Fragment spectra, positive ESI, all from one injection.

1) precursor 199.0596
strong (>30%): 69.0702 [C5H9+ (C4H2O5 lost)] 74.0968 95.0492 [C6H7O+ (C3H4O4 lost)] 100.0760 135.0805 140.0470 [C7H8O3+•] 153.0914 155.0705 [C8H11O3+ (CO2 lost)]
medium (5-30%): 55.0548 [C4H7+ (C5H4O5 lost)] 81.0702 [C6H9+ (C3H2O5 lost)] 83.0857 [C6H11+ (C3O5 lost)] 93.0700 [C7H9+ (C2H2O5 lost)] 95.0856 97.0650 [C6H9O+ (C3H2O4 lost)] 97.1014 107.0858 123.0441 [C7H7O2+ (C2H4O3 lost)] 135.1170 139.0755 153.0552 [C8H9O3+ (CH2O2 lost)] 163.0757 181.0855
Ion C9H11O5+, likely [M+H]+ of C9H10O5; structure open. Retention time: 0.5 min.
Structure candidates for C9H10O5 [M+H]+, most likely first: Syringic acid, COc1cc(C(=O)O)cc(OC)c1O 0.23; 3-Hydroxy-4,5-dimethoxybenzoic acid, COc1cc(C(=O)O)cc(O)c1OC 0.16; not listed 0.61

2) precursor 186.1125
strong (>30%): 83.0857 [C6H11+ (C3H5NO3 lost)] 126.0915 [C7H12NO+ (C2H4O2 lost)]
medium (5-30%): 55.0547 [C4H7+ (C5H9NO3 lost)] 69.0702 [C5H9+ (C4H7NO3 lost)] 98.0601 [C5H8NO+ (C4H8O2 lost)] 100.0757 [C5H10NO+ (C4H6O2 lost)] 111.0806 [C7H11O+ (C2H5NO2 lost)] 125.1074 127.0948 143.1182 170.0577 186.1133 [C9H16NO3+ (precursor)]
weak (<5%): 76.0399 81.0703 [C6H9+ (C3H7NO3 lost)] 85.0289 [C4H5O2+ (C5H11NO lost)] 88.0220 93.0704 [C7H9+ (C2H7NO3 lost)] 95.0860 107.0860 [C8H11+ (CH5NO3 lost)] 121.1018 123.0808 153.0553
Ion formula C9H16NO3+; adduct and structure open. Retention time: 0.5 min.

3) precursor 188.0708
strong (>30%): 83.0858 88.0219 123.0807 131.0493 [C9H7O+ (C2H3NO lost)] 146.0600 [C9H8NO+ (C2H2O lost)] 170.0602 [C11H8NO+ (H2O lost)]
medium (5-30%): 55.0549 67.0546 [C5H7+ (C6H3NO2 lost)] 69.0702 81.0701 84.0891 95.0857 100.0758 117.0574 [C8H7N+•] 118.0650 [C8H8N+ (C3H2O2 lost)] 130.0656 [C9H8N+ (C2H2O2 lost)] 142.0325 142.0650 [C10H8N+ (CH2O2 lost)] 143.0856 145.0759 160.0755 [C10H10NO+ (CO lost)] 188.0707 [C11H10NO2+ (precursor)]
Ion formula C11H10NO2+; adduct and structure open. Retention time: 0.5 min.

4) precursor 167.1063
strong (>30%): 67.0547 [C5H7+ (C5H8O2 lost)] 79.0545 [C6H7+ (C4H8O2 lost)] 93.0700 [C7H9+ (C3H6O2 lost)] 107.0493 [C7H7O+ (C3H8O lost)] 107.0856 [C8H11+ (C2H4O2 lost)] 121.0651 [C8H9O+ (C2H6O lost)] 121.1014 [C9H13+ (CH2O2 lost)] 125.0599 [C7H9O2+ (C3H6 lost)] 125.0822 138.0551 139.0754 [C8H11O2+ (C2H4 lost)] 149.0962 [C10H13O+ (H2O lost)] 167.1063 [C10H15O2+ (precursor)]
medium (5-30%): 81.0701 [C6H9+ (C4H6O2 lost)] 83.0496 [C5H7O+ (C5H8O lost)] 95.0492 [C6H7O+ (C4H8O lost)] 95.0856 [C7H11+ (C3H4O2 lost)] 109.0649 [C7H9O+ (C3H6O lost)] 111.0442 [C6H7O2+ (C4H8 lost)] 111.0802 [C7H11O+ (C3H4O lost)] 120.0807 149.0602
The ion is best explained as C10H15O2+. Retention time: 0.5 min.

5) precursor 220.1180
strong (>30%): 90.0551 [C3H8NO2+ (C6H10O3 lost)] 202.1075 [C9H16NO4+ (H2O lost)]
medium (5-30%): 72.0448 [C3H6NO+ (C6H12O4 lost)] 85.0650 [C5H9O+ (C4H9NO4 lost)] 98.0237 [C4H4NO2+ (C5H14O3 lost)] 103.0754 [C5H11O2+ (*C(O)C(C)(C)CO)] 116.0343 [C4H6NO3+ (*C(=O)NCCC(=O)O)] 124.0758 [C7H10NO+ (C2H8O4 lost)] 142.0864 [C7H12NO2+ (C2H6O3 lost)] 158.0603 175.0868 184.0970 [C9H14NO3+ (2 H2O lost)] 197.9851 220.1183 [C9H18NO5+ (precursor)]
weak (<5%): 57.0704 [C4H9+ (C5H9NO5 lost)] 59.0497 [C3H7O+ (C6H11NO4 lost)] 69.0703 [C5H9+ (C4H9NO5 lost)] 95.0128 95.0492 [C6H7O+ (C3H11NO4 lost)] 122.0271 124.0395 130.0651
[M+H]+ of pantothenic acid (C9H17NO5); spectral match. CC(C)(CO)C(O)C(=O)NCCC(=O)O. Retention time: 0.5 min.

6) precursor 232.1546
strong (>30%): 85.0286 [C4H5O2+ (C7H17NO2 lost)] 232.1546 [C11H22NO4+ (precursor)]
medium (5-30%): 60.0813 [C3H10N+ (C8H12O4 lost)] 173.0811 [C8H13O4+ (C3H9N lost)]
weak (<5%): 126.0914 [C7H12NO+ (C4H10O3 lost)] 144.1021
Level 3: CAR 4:0 | C11H21NO4 | [M+H]+. Retention time: 0.6 min.

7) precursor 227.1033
strong (>30%): 70.0655 [C4H8N+ pyrrolinium (proline/pyrrolidine immonium)] 84.0446 [C4H6NO+ (*C1CCC(=O)N1)] 116.0707 [C5H10NO2+ (C5H5NO2 lost)]
medium (5-30%): 181.0974 [C9H13N2O2+ (CH2O2 lost)] 209.0925 [C10H13N2O3+ (H2O lost)] 227.1034 [C10H15N2O4+ (precursor)]
weak (<5%): 56.9653 84.0810 [C5H10N+ (C5H5NO4 lost)] 114.0664 117.0743 140.0707 217.0023
[M+H]+ of PyroGlu-Pro (C10H14N2O4); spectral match. O=C1CCC(C(=O)N2CCCC2C(=O)O)N1. Retention time: 0.6 min.

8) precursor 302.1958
strong (>30%): 85.0286 [C4H5O2+] 102.0914 [C5H12NO+] 127.0390 [C6H7O3+ (C9H21NO2 lost)] 302.1961 [C15H28NO5+ (precursor)]
medium (5-30%): 60.0813 [C3H10N+] 62.0605 [C2H8NO+] 81.0701 [C6H9+] 113.0598 [C6H9O2+ (C9H19NO3 lost)] 123.1169 [C9H15+ (C6H13NO5 lost)] 125.0710 126.0551 [C6H8NO2+ (C9H20O3 lost)] 197.0808 202.1075 [C9H16NO4+ (C6H12O lost)] 243.0865
weak (<5%): 71.0495 [C4H7O+] 84.0810 95.0857 [C7H11+] 123.0805 141.0547 148.0040 159.0654 225.0762
Fragments are those of a acylcarnitine. Mass fits CAR 8:1;O, C15H27NO5, as [M+H]+. Retention time: 0.6 min.

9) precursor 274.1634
strong (>30%): 71.0495 [C4H7O+] 85.0286 [C4H5O2+ (C9H19NO3 lost)] 110.0714 113.0598 [C6H9O2+ (C7H15NO3 lost)] 156.0770 274.1648 [C13H24NO5+ (precursor)]
medium (5-30%): 60.0813 [C3H10N+] 72.0811 [C4H10N+] 84.0809 [C5H10N+ (C8H14O5 lost)] 85.0649 [C5H9O+ (C8H15NO4 lost)] 91.0544 [C7H7+ (C6H17NO5 lost)] 95.0128 [C5H3O2+ (C8H21NO3 lost)] 124.0394 [C6H6NO2+ (C7H18O3 lost)] 125.0235 [C6H5O3+ (C7H19NO2 lost)] 130.0498 [C5H8NO3+ (C8H16O2 lost)] 131.0703 [C6H11O3+ (C7H13NO2 lost)] 170.0447 182.0124 200.0234 215.0918 [C10H15O5+ (C3H9N lost)] 228.1136 244.0130
acylcarnitine; CAR 6:1;O; C13H23NO5; [M+H]+. The places of the oxygens and of any double bond are not determined. Retention time: 0.7 min.

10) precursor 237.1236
strong (>30%): 148.1123 [C10H14N+ (C2H3NO3 lost)] 175.1233 [C11H15N2+ (CH2O3 lost)]
medium (5-30%): 82.0654 [C5H8N+ (C7H9NO3 lost)] 84.0810 [C5H10N+ (C7H7NO3 lost)] 94.0653 [C6H8N+ (C6H9NO3 lost)] 109.0649 [C7H9O+ (C5H8N2O2 lost)] 120.0809 [C8H10N+ (C4H7NO3 lost)] 137.0599 [C8H9O2+ (C4H8N2O lost)] 146.0966 [C10H12N+ (C2H5NO3 lost)] 158.0967 [C11H12N+ (CH5NO3 lost)] 173.0814 176.1072 [C11H14NO+ (CH3NO2 lost)] 192.1021 [C11H14NO2+ (CH3NO lost)] 237.1240 [C12H17N2O3+ (precursor)]
weak (<5%): 84.0446 [C4H6NO+ (C8H11NO2 lost)] 130.0501 134.0966 155.0705 [C8H11O3+ (C4H6N2 lost)] 163.1233 [C10H15N2+ (C2H2O3 lost)] 176.1265 219.0685 219.1135 [C12H15N2O2+ (H2O lost)]
Ion formula C12H17N2O3+; adduct and structure open. Retention time: 0.7 min.
Structure candidates for C12H18N2O4 [M+H-H2O]+, most likely first: pyrraline, NC(CCCCn1c(C=O)ccc1CO)C(=O)O 0.25; not listed 0.75

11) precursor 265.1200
strong (>30%): 130.0501 [C5H8NO3+ (*C(CCC(N)=O)C(=O)O)]
medium (5-30%): 84.0446 [C4H6NO+ (C9H11NO3 lost)] 91.0544 [C7H7+ benzyl/tropylium] 129.0658 [C5H9N2O2+ (C8H8O2 lost)] 136.0759 [C8H10NO+ (*NC(=O)Cc1ccccc1)] 147.0766 [C5H11N2O3+ (*NC(CCC(N)=O)C(=O)O)] 197.9852 265.1184 [C13H17N2O4+ (precursor)]
weak (<5%): 81.0338 83.0606 [C4H7N2+ (C9H10O4 lost)] 95.0129 101.0712 [C4H9N2O+ (C9H8O3 lost)] 102.0551 [C4H8NO2+ (C9H9NO2 lost)] 124.0395 128.9636 131.0537 151.0756 162.0223 211.9640 221.0011 247.1084 [C13H15N2O3+ (H2O lost)] 248.0920 [C13H14NO4+ (NH3 lost)]
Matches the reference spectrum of Phenylacetylglutamine. Formula C13H16N2O4, ion [M+H]+, structure NC(=O)CCC(NC(=O)Cc1ccccc1)C(=O)O. No standard was run, so an isomer is possible. Retention time: 0.7 min.

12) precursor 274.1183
strong (>30%): 110.0714 [C5H8N3+ histidine immonium] 156.0771 [C6H10N3O2+ (*NC(Cc1cnc[nH]1)C(=O)O)]
medium (5-30%): 85.0286 91.0543 [C7H7+ benzyl/tropylium] 113.0598 228.1134 [C13H14N3O+ (CH2O2 lost)] 274.1191 [C14H16N3O3+ (precursor)]
weak (<5%): 71.0496 95.0605 [C5H7N2+ (C9H9NO3 lost)] 111.0748 215.0923 256.1078 [C14H14N3O2+ (H2O lost)]
C14H15N3O3, [M+H]+, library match (level 2). SMILES O=C(Cc1ccccc1)NC(Cc1cnc[nH]1)C(=O)O. Retention time: 0.7 min.

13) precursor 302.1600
strong (>30%): 85.0286 [C4H5O2+] 102.0915 [C5H12NO+] 113.0598 [C6H9O2+ (C8H15NO4 lost)] 126.0551 [C6H8NO2+ (C8H16O4 lost)] 302.1599 [C14H24NO6+ (precursor)]
medium (5-30%): 60.0813 [C3H10N+] 62.0605 [C2H8NO+] 71.0495 [C4H7O+] 81.0701 [C6H9+] 84.0446 [C4H6NO+] 95.0856 [C7H11+] 123.0805 [C8H11O+ (C6H13NO5 lost)] 123.1169 [C9H15+ (C5H9NO6 lost)] 127.0390 [C6H7O3+ (C8H17NO3 lost)] 130.0500 [C5H8NO3+ (C9H16O3 lost)] 137.0599 [C8H9O2+ (C6H15NO4 lost)] 141.0547 [C7H9O3+ (C7H15NO3 lost)] 144.1021 [C7H14NO2+ (C7H10O4 lost)] 159.0655 [C7H11O4+ (C7H13NO2 lost)] 197.0810 [C10H13O4+ (C4H11NO2 lost)] 225.0762 [C11H13O5+ (C3H11NO lost)] 243.0864 [C11H15O6+ (C3H9N lost)]
Level 3: CAR 7:2;O2 | C14H23NO6 | [M+H]+. Only the carbons, unsaturation and extra oxygens of the chain are known. Retention time: 0.8 min.

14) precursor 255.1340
strong (>30%): 105.0336 [C7H5O+ (C5H14N2O3 lost)] 130.0500 [C5H8NO3+ (C7H11NO lost)] 148.1122 [C10H14N+ (C2H5NO4 lost)] 175.1232 [C11H15N2+ (CH4O4 lost)] 209.0963
medium (5-30%): 81.0337 [C5H5O+ (C7H14N2O3 lost)] 84.0446 [C4H6NO+ (C8H13NO3 lost)] 84.0810 [C5H10N+ (C7H9NO4 lost)] 94.0652 [C6H8N+ (C6H11NO4 lost)] 109.0286 [C6H5O2+ (C6H14N2O2 lost)] 126.0551 [C6H8NO2+ (C6H11NO2 lost)] 150.0915 [C9H12NO+ (C3H7NO3 lost)] 158.0967 [C11H12N+ (CH7NO4 lost)] 176.1072 [C11H14NO+ (CH5NO3 lost)] 177.0547 [C10H9O3+ (C2H10N2O lost)] 219.1132 [C12H15N2O2+ (2 H2O lost)] 237.1237 [C12H17N2O3+ (H2O lost)] 255.1343 [C12H19N2O4+ (precursor)]
weak (<5%): 82.0653 [C5H8N+ (C7H11NO4 lost)] 134.0965 [C9H12N+ (C3H7NO4 lost)] 163.1232 176.1264
Ion C12H19N2O4+, likely [M+H]+ of C12H18N2O4; structure open. Class: Carboxylic acids and derivatives. Retention time: 0.8 min.
Structure candidates for C12H18N2O4 [M+H]+, most likely first: pyrraline, NC(CCCCn1c(C=O)ccc1CO)C(=O)O 0.20; CCC=CC=CC(=O)NC(CCC(N)=O)C(=O)O (in silico) 0.03; not listed 0.77

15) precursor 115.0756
strong (>30%): 69.0703 [C5H9+ (CH2O2 lost)]
medium (5-30%): 56.9653 73.0651 [C4H9O+ (C2H2O lost)] 97.0650 [C6H9O+ (H2O lost)] 115.0755 [C6H11O2+ (precursor)]
weak (<5%): 55.0548 [C4H7+ (C2H4O2 lost)] 70.0736 86.0715
Ion C6H11O2+, likely [M+H]+ of C6H10O2; structure open. Retention time: 0.8 min.
Structure candidates for C6H10O2 [M+H]+, most likely first: Caprolactone, O=C1CCCCCO1 0.27; 5-Hexanolide, CC1CCCC(=O)O1 0.05; Gamma-Caprolactone, CCC1CCC(=O)O1 0.04; not listed 0.64

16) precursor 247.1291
strong (>30%): 70.0291 [C3H4NO+ (C7H15NO4 lost)] 86.0966 [C5H12N+ (C5H7NO5 lost)] 132.1020 [C6H14NO2+ (C4H5NO3 lost)] 201.1235 [C9H17N2O3+ (CH2O2 lost)]
medium (5-30%): 74.0240 [C2H4NO2+ (C8H15NO3 lost)] 84.0446 [C4H6NO+ (C6H13NO4 lost)] 88.0394 [C3H6NO2+ (C7H13NO3 lost)] 91.0544 [C7H7+ (C3H12N2O5 lost)] 129.0659 [C5H9N2O2+ (C5H10O3 lost)] 155.1180 [C8H15N2O+ (C2H4O4 lost)] 247.1290 [C10H19N2O5+ (precursor)]
weak (<5%): 107.0493 [C7H7O+ (C3H12N2O4 lost)] 135.0440 136.0758 166.0863 171.0656 183.1132 184.0970 202.1270 212.0921 229.1190 231.0686
Ion C10H19N2O5+, likely [M+H]+ of C10H18N2O5; structure open. Retention time: 0.8 min.
Structure candidates for C10H18N2O5 [M+H]+, most likely first: beta-Aspartylleucine, CC(C)CC(NC(=O)CC(N)C(=O)O)C(=O)O 0.43; Asp-Ile, CCC(C)C(NC(=O)C(N)CC(=O)O)C(=O)O 0.03; not listed 0.54

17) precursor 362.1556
strong (>30%): 86.0966 [C5H12N+] 88.0395 [C3H6NO2+] 132.1021 [C6H14NO2+] 151.0757 [C9H11O2+] 158.0451 [C6H8NO4+] 161.0633 169.0498 [C8H9O4+ (C6H15N3O4 lost)] 185.0559 [C7H9N2O4+ (C7H15NO4 lost)] 231.0613 [C8H11N2O6+ (C6H13NO2 lost)]
medium (5-30%): 70.0292 [C3H4NO+] 111.0443 [C6H7O2+] 125.0599 [C7H9O2+] 130.0501 [C5H8NO3+] 151.0395 [C8H7O3+] 157.0612 [C6H9N2O3+] 178.0897 185.1286 [C9H17N2O2+ (C5H7NO6 lost)] 186.0539 201.1236 [C9H17N2O3+ (C5H7NO5 lost)] 203.0662 [C7H11N2O5+ (C7H13NO3 lost)] 298.1401 [C13H20N3O5+ (CH2O2 + H2O lost)] 299.0303
Ion C14H24N3O8+, likely [M+H]+ of C14H23N3O8; structure open. Retention time: 0.8 min.
Structure candidates for C14H23N3O8 [M+H]+, most likely first: Asp-Asp-Ile, CCC(C)C(NC(=O)C(CC(=O)O)NC(=O)C(N)CC(=O)O)C(=O)O 0.13; Asp-Asp-Leu, CC(C)CC(NC(=O)C(CC(=O)O)NC(=O)C(N)CC(=O)O)C(=O)O 0.11; not listed 0.76

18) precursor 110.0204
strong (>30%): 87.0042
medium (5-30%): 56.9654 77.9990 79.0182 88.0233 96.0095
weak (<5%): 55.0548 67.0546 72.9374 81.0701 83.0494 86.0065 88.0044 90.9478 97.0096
Unknown. Retention time: 0.8 min.

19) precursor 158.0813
strong (>30%): 55.0548 [C4H7+ (C3H5NO3 lost)] 83.0494 [C5H7O+ (C2H5NO2 lost)]
medium (5-30%): 97.0649 [C6H9O+ (CH3NO2 lost)] 112.0758 [C6H10NO+ (CH2O2 lost)]
weak (<5%): 55.9349 84.0527 121.0285 125.0026 128.9508 158.0814 [C7H12NO3+ (precursor)]
Ion C7H12NO3+, likely [M+H]+ of C7H11NO3; structure open. Retention time: 0.8 min.
Structure candidates for C7H11NO3 [M+H]+, most likely first: Tiglylglycine, CC=C(C)C(=O)NCC(=O)O 0.18; CC(C)=CC(=O)NCC(=O)O 0.07; not listed 0.75

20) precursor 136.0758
strong (>30%): 91.0544 [C7H7+ (CH3NO lost)] 136.0758 [C8H10NO+ (precursor)]
medium (5-30%): 56.9654 79.0545 [C6H7+ (C2H3NO lost)] 81.0701 [C6H9+ (C2HNO lost)] 108.0445 [C6H6NO+ (C2H4 lost)] 109.0648 [C7H9O+ (HCN lost)]
weak (<5%): 67.0548 80.0498 92.0576 93.0700 95.0493 105.0336 107.0493 107.0681 107.0856 118.0652 119.0491
Ion formula C8H10NO+; adduct and structure open. Retention time: 0.9 min.

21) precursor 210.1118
strong (>30%): 135.0442 [C8H7O2+ (C3H9NO lost)] 192.1019 [C11H14NO2+ (H2O lost)] 210.1126 [C11H16NO3+ (precursor)]
medium (5-30%): 84.0810 [C5H10N+ (C6H6O3 lost)] 109.1014 [C8H13+ (C3H3NO3 lost)] 121.0285 [C7H5O2+ (C4H11NO lost)] 141.1024 148.1122 [C10H14N+ (CH2O3 lost)] 149.0603 [C9H9O2+ (C2H7NO lost)] 164.0704 [C9H10NO2+ (C2H6O lost)] 164.1073 [C10H14NO+ (CH2O2 lost)] 182.0813 [C9H12NO3+ (C2H4 lost)]
weak (<5%): 67.0545 [C5H7+ (C6H9NO3 lost)] 95.0492 [C6H7O+ (C5H9NO2 lost)] 105.0338 [C7H5O+ (C4H11NO2 lost)] 107.0493 [C7H7O+ (C4H9NO2 lost)] 120.0811 [C8H10N+ (C3H6O3 lost)] 124.0760 [C7H10NO+ (C4H6O2 lost)] 128.0708 [C6H10NO2+ (C5H6O lost)] 149.1162 150.0910 [C9H12NO+ (C2H4O2 lost)] 153.0660
Ion formula C11H16NO3+; adduct and structure open. Retention time: 0.9 min.

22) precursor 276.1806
strong (>30%): 85.0286 [C4H5O2+ (C9H21NO3 lost)] 128.0707 [C6H10NO2+ (C7H16O3 lost)] 276.1806 [C13H26NO5+ (precursor)]
medium (5-30%): 60.0813 [C3H10N+] 69.0703 [C5H9+] 72.0811 [C4H10N+] 103.0391 [C4H7O3+ (C9H19NO2 lost)] 115.0756 [C6H11O2+ (C7H15NO3 lost)] 137.0600 [C8H9O2+ (C5H17NO3 lost)] 145.0498 [C6H9O4+ (C7H17NO lost)] 217.1074 [C10H17O5+ (C3H9N lost)]
weak (<5%): 82.0654 [C5H8N+ (C8H18O5 lost)] 86.0322 97.0650 110.0713 118.0865 130.0500 132.0444 [C8H6NO+ (C5H20O4 lost)] 144.1022 154.0862 196.0970 199.0967
Lipid: CAR 6:0;O (C13H25NO5, [M+H]+). Only the carbons, unsaturation and extra oxygens of the chain are known. Retention time: 1.0 min.

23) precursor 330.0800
strong (>30%): 136.0396 [C7H6NO2+ (C6H10O7 lost)] 154.0501 [C7H8NO3+ (C6H8O6 lost)] 210.0764 [C10H12NO4+ (C3H4O5 lost)]
medium (5-30%): 73.0288 [C3H5O2+] 85.0286 [C4H5O2+] 113.0235 [C5H5O3+] 116.0708 [C5H10NO2+] 131.0341 [C5H7O4+ (C8H9NO5 lost)] 141.0185 [C6H5O4+ (C7H11NO5 lost)] 159.0295 [C6H7O5+ (C7H9NO4 lost)] 182.0812 [C9H12NO3+ (C4H4O6 lost)] 241.1008
weak (<5%): 150.0551 154.0855 [C8H12NO2+ (C5H4O7 lost)] 155.0536 196.0465 203.0228 242.0517 249.1059 266.1322 294.0601 [C13H12NO7+ (2 H2O lost)] 330.0830 [C13H16NO9+ (precursor)]
Ion C13H16NO9+, likely [M+H]+ of C13H15NO9; structure open. Retention time: 1.0 min.

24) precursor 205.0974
strong (>30%): 146.0602 [C9H8NO+ (C2H5NO lost)] 188.0708 [C11H10NO2+ (NH3 lost)]
medium (5-30%): 118.0652 [C8H8N+ (C3H5NO2 lost)] 144.0810 [C10H10N+ (CH3NO2 lost)] 159.0919 [C10H11N2+ (CH2O2 lost)]
weak (<5%): 129.0547 132.0809 [C9H10N+ (C2H3NO2 lost)] 147.0636 170.0602 [C11H8NO+ (H2O + NH3 lost)] 189.0742
C11H12N2O2, seen as [M+H]+. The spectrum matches Tryptophan, NC(Cc1c[nH]c2ccccc12)C(=O)O (MSI level 2). Alternative with the same formula: O=C(O)CNCc1c[nH]c2ccccc12. Retention time: 1.0 min.

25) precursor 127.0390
strong (>30%): 81.0338 [C5H5O+ (CH2O2 lost)] 99.0442 [C5H7O2+ (CO lost)] 127.0391 [C6H7O3+ (precursor)]
medium (5-30%): 71.0495 [C4H7O+ (C2O2 lost)] 81.0701 84.9599 85.0650 109.0285 [C6H5O2+ (H2O lost)]
weak (<5%): 53.0392 [C4H5+ (C2H2O3 lost)] 56.9654 85.0286 100.0475 102.9702 109.0650
Ion formula C6H7O3+; adduct and structure open. Retention time: 1.0 min.

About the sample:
Sample origin: Homo sapiens
Instrument: Q Exactive
Clinical group: healthy
Material: urine
Extract: methanol
Method: C18 positive ESI, Q Exactive
Title: Amerindians UrbanizationGradient
Tags: feces, urine, skin, urban
